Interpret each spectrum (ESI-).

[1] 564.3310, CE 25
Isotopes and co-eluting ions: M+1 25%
101.023,10|110.937,6|
168.051,6 [C4H10NO6-]|196.037,11 [C5H11NO5P-]|
279.120,14|279.233,100 [C18H31O2-]|
280.122,10 [C15H21O3P-•]|504.308,59 [C25H47NO7P- (loss of C2H4O2)]|
520.260,6|536.250,10
Assignment: [M+HCOO]- of LPC 18:2, C26H50NO7P (rule-based lipid annotation). Retention 3.5 min.

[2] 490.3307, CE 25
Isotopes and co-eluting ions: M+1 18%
78.958,3|140.011,6 [C2H7NO4P-]|
196.038,17 [C5H11NO5P-]|293.285,4 [C20H37O- (loss of C5H12NO5P)]|
301.220,4|429.282,2|
490.330,100 [C25H49NO6P- precursor]
Assignment: Ion formula C25H49NO6P-; adduct and structure open. Likely class: Glycerophospholipids. Retention 3.5 min.

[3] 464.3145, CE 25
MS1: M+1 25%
78.958,4|116.075,1|
140.011,6 [C2H7NO4P-]|196.016,1|
196.037,18 [C5H11NO5P-]|226.783,1|
267.269,6 [C18H35O- (loss of C5H12NO5P)]|301.230,1|
403.262,3 [C21H40O5P- (loss of C2H7NO)]|464.314,100 [C23H47NO6P- precursor]
Assignment: Ion formula C23H47NO6P-; adduct and structure open. Likely class: Glycerophospholipids. Retention 3.5 min.

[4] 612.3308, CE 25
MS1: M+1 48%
155.811,8|234.746,7|
242.079,9|283.240,40|
301.210,13|327.232,100 [C22H31O2-]|
434.228,8|480.302,14 [C27H45O5P-•]|
552.309,79 [C29H47NO7P- (loss of C2H4O2)]
Assignment: lysophosphatidylcholine; LPC 22:6; C30H50NO7P; [M+HCOO]-. The chain is known only by its carbons and double bonds. Retention 3.5 min.

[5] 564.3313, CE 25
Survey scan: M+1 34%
101.023,6 [C4H5O3-]|224.069,6 [C7H15NO5P-]|
229.220,4|242.080,3|
255.233,4|279.233,100 [C18H31O2-]|
283.265,4|504.310,66 [C25H47NO7P- (loss of C2H4O2)]|
520.250,4|536.249,6
Assignment: lysophosphatidylcholine; LPC 18:2; C26H50NO7P; [M+HCOO]-. The chain is known only by its carbons and double bonds. Retention 3.6 min.

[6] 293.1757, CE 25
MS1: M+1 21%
193.159,9 [C13H21O- (loss of C4H4O3)]|220.146,19 [C14H20O2-•]|
221.129,2|221.154,73 [C14H21O2- (loss of C3H4O2)]|
236.105,100 [C13H16O4-•]|249.186,5 [C16H25O2- (loss of CO2)]|
293.178,47 [C17H25O4- precursor]
Assignment: Ion formula C17H25O4-; adduct and structure open. Retention 3.6 min.

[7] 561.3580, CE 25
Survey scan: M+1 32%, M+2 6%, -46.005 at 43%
128.071,2|130.032,5 [C5H8NOS-]|
146.081,8 [C6H12NO3-]|217.119,6 [C9H17N2O4-]|
255.232,11 [C16H31O2-]|259.111,7 [C11H19N2O3S-]|
277.122,100|301.217,3|
314.252,4 [C18H36NOS-]|515.352,4
Assignment: Ion formula C28H53N2O7S-; adduct and structure open. Retention 3.6 min.

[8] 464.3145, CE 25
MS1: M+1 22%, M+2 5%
78.958,3|116.076,1|
140.011,6 [C2H7NO4P-]|174.955,1|
196.037,17 [C5H11NO5P-]|226.781,1|
267.269,5 [C18H35O- (loss of C5H12NO5P)]|301.208,1|
403.260,3|464.315,100 [C23H47NO6P- precursor]
Assignment: Ion formula C23H47NO6P-; adduct and structure open. Retention 3.6 min.

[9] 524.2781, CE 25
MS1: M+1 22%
152.995,25 [C3H6O5P-]|174.956,9|
214.048,10 [C5H13NO6P-]|283.243,45 [C21H31-]|
301.214,12|304.914,11|
327.232,100 [C22H31O2- (loss of C5H12NO5P)]|437.266,31|
464.314,15|524.281,24 [C27H43NO7P- precursor]
Assignment: Lipid: LPE 22:6 (C27H44NO7P, [M-H]-). The chain is known only by its carbons and double bonds. Retention 3.6 min.

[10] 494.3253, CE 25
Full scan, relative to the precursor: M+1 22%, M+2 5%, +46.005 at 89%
140.011,2|196.038,10 [C5H11NO5P-]|
297.250,2|297.280,100 [C19H37O2- (loss of C5H12NO5P)]|
494.325,46 [C24H49NO7P- precursor]
Assignment: Fragments are those of a lysophosphatidylethanolamine. Mass fits LPE 19:0, C24H50NO7P, as [M-H]-. The spectrum gives chain length, not branching or attachment site. Retention 3.7 min.

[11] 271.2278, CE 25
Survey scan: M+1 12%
225.222,6 [C15H29O- (loss of CH2O2)]|253.181,3|
271.227,100 [C16H31O3- precursor]
Assignment: Ion formula C16H31O3-; adduct and structure open. Likely class: Fatty Acyls. Retention 3.7 min.

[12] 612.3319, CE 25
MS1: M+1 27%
110.951,9|168.075,9|
227.849,12|283.243,29 [C21H31-]|
300.772,9|301.214,11|
314.685,9|318.296,9|
327.233,100 [C22H31O2-]|552.307,71
Assignment: Lipid: LPC 22:6 (C30H50NO7P, [M+HCOO]-). The chain is known only by its carbons and double bonds. Retention 3.7 min.

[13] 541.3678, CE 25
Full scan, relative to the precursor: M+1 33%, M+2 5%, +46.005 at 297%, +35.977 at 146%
128.071,14 [C6H10NO2-]|130.032,25 [C5H8NOS-]|
146.081,14 [C6H12NO3-]|199.108,5 [C9H15N2O3-]|
217.119,11 [C9H17N2O4-]|259.112,27|
277.123,100|281.248,91 [C18H33O2-]|
340.268,4|541.369,5 [C29H53N2O5S- precursor]
Assignment: Ion formula C29H53N2O5S-; adduct and structure open. Retention 3.7 min.

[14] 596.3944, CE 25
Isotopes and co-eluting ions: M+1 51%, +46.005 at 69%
110.938,17|168.044,18|
224.069,19 [C7H15NO5P-]|311.296,84 [C20H39O2-]|
373.036,14|391.690,12|
466.306,16|536.373,100 [C27H55NO7P- (loss of C2H4O2)]
Assignment: Fragments are those of a lysophosphatidylcholine. Mass fits LPC 20:0, C28H58NO7P, as [M+HCOO]-. The spectrum gives chain length, not branching or attachment site. Retention 3.8 min.

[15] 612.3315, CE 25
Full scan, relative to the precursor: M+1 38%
104.113,12|283.241,29|
301.230,17|327.232,100 [C22H31O2-]|
440.839,12|465.296,15|
472.260,12 [C24H41O7P-•]|552.311,71
Assignment: Fragments are those of a lysophosphatidylcholine. Mass fits LPC 22:6, C30H50NO7P, as [M+HCOO]-. The chain is known only by its carbons and double bonds. Retention 3.8 min.

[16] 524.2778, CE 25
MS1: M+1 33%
152.995,44 [C3H6O5P-]|283.243,47 [C21H31-]|
301.230,24|322.832,12|
327.233,100 [C22H31O2- (loss of C5H12NO5P)]|437.268,41|
461.074,12|464.317,25|
466.308,33|524.274,60 [C27H43NO7P- precursor]
Assignment: lysophosphatidylethanolamine; LPE 22:6; C27H44NO7P; [M-H]-. The chain is known only by its carbons and double bonds. Retention 3.8 min.

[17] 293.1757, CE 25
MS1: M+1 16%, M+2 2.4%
193.159,7 [C13H21O- (loss of C4H4O3)]|220.147,16 [C14H20O2-•]|
221.129,3|221.154,66 [C14H21O2- (loss of C3H4O2)]|
226.945,6|236.077,3|
236.105,100 [C13H16O4-•]|236.133,3|
249.185,4 [C16H25O2- (loss of CO2)]|293.176,41 [C17H25O4- precursor]
Assignment: Ion formula C17H25O4-; adduct and structure open. Retention 3.8 min.

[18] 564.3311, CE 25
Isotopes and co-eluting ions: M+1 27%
110.946,11|111.082,8 [C7H11O-]|
142.124,9 [C8H16NO-]|188.097,12|
212.825,9|279.233,100 [C18H31O2-]|
301.206,21|301.240,14 [C20H31NO-•]|
504.307,58|507.444,9
Assignment: LPC 18:2, C26H50NO7P, [M+HCOO]-; lysophosphatidylcholine by its class-specific fragments. The chain is known only by its carbons and double bonds. Retention 3.9 min.

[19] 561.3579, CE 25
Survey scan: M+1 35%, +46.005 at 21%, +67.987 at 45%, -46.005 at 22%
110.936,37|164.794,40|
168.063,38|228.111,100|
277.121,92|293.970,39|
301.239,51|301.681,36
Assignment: No confident match or formula. Retention 3.9 min.

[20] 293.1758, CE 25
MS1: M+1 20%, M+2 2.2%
172.160,3|181.039,2|
193.159,11 [C13H21O- (loss of C4H4O3)]|220.147,20 [C14H20O2-•]|
221.154,73 [C14H21O2- (loss of C3H4O2)]|229.031,3|
236.105,100 [C13H16O4-•]|236.133,3|
249.186,4 [C16H25O2- (loss of CO2)]|293.176,41 [C17H25O4- precursor]
Assignment: Ion formula C17H25O4-; adduct and structure open. Retention 3.9 min.

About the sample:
Organism or sample type: Mus musculus
Mass spectrometer: Thermo Q Exactive Plus Orbitrap
Preparation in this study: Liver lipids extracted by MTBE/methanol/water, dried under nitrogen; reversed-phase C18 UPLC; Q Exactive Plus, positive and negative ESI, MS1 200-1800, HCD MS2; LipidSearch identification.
Sample: time: 3 h NAC; treatment: 24 h fasting then N-acetylcysteine; material: liver; method: negative mode, reversed phase C18; genotype: wild type
Dataset: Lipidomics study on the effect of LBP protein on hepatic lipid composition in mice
